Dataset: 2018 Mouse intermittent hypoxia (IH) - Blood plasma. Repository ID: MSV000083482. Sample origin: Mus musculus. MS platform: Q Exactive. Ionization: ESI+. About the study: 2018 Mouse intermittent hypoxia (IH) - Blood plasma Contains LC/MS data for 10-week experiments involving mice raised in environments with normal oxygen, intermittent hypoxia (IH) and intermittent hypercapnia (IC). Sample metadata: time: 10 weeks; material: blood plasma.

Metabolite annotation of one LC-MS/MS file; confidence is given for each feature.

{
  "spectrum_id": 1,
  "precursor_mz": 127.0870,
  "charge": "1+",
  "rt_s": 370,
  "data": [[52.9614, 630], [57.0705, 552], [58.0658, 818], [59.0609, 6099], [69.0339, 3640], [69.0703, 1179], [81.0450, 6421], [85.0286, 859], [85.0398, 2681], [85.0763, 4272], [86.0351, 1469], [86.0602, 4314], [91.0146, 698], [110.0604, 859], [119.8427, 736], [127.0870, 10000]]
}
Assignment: Ion formula C6H11N2O+; adduct and structure open.
Peak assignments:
  57.0705: C4H9+ (loss of C2H2N2O)
  58.0658: C3H8N+ (loss of C3H3NO)
  59.0609: C2H7N2+ (loss of C4H4O)
  69.0339: C4H5O+ (loss of C2H6N2)
  69.0703: C5H9+ (loss of CH2N2O)
  81.0450: C4H5N2+ (loss of C2H6O)
  85.0398: C3H5N2O+ (loss of C3H6)
  85.0763: C4H9N2+ (loss of C2H2O)
  86.0602: C4H8NO+ (loss of C2H3N)
  110.0604: C6H8NO+ (loss of NH3)
  127.0870: C6H11N2O+ precursor

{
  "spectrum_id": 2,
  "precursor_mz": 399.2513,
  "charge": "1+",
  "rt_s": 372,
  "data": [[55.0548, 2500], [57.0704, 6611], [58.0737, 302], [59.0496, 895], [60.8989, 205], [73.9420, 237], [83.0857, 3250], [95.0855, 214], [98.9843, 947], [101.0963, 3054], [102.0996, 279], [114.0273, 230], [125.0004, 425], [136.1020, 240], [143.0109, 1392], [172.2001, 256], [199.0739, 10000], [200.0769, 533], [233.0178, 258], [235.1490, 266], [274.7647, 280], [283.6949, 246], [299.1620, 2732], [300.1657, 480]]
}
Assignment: C18H39O7P, seen as [M+H]+; assigned to Tri(butoxyethyl)phosphate, CCCCOCCOP(=O)(OCCOCCCC)OCCOCCCC. Likely class: Organic phosphoric acids and derivatives.
Peak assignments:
  55.0548: C4H7+
  57.0704: C4H9+ (piece *CCCC)
  59.0496: C3H7O+
  83.0857: C6H11+
  98.9843: H4O4P+
  101.0963: C6H13O+ (piece *CCOCCCC)
  125.0004: C2H6O4P+
  143.0109: C2H8O5P+
  199.0739: C6H16O5P+
  299.1620: C12H28O6P+ (piece *OP(=O)(OCCOCCCC)OCCOCCCC)
Possible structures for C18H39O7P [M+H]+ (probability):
  Tri(butoxyethyl)phosphate, CCCCOCCOP(=O)(OCCOCCCC)OCCOCCCC: 0.96
  other: 0.04

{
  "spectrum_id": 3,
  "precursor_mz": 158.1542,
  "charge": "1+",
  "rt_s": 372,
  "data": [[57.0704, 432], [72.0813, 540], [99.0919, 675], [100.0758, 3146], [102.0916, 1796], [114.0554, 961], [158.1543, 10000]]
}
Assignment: Ion C9H20NO+, likely [M+H]+ of C9H19NO; structure open.
Peak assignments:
  57.0704: C4H9+
  72.0813: C4H10N+ (loss of C5H10O)
  100.0758: C5H10NO+ (loss of C4H10)
  102.0916: C5H12NO+ (loss of C4H8)
  158.1543: C9H20NO+ precursor
Possible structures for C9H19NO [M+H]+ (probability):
  N,N-dibutylformamide, CCCCN(C=O)CCCC: 0.20
  N-butyl-N-(2-methylpropyl)formamide, CCCCN(C=O)CC(C)C: 0.03
  3-methyloctanamide, CCCCCC(C)CC(N)=O (in silico): 0.03
  other: 0.74
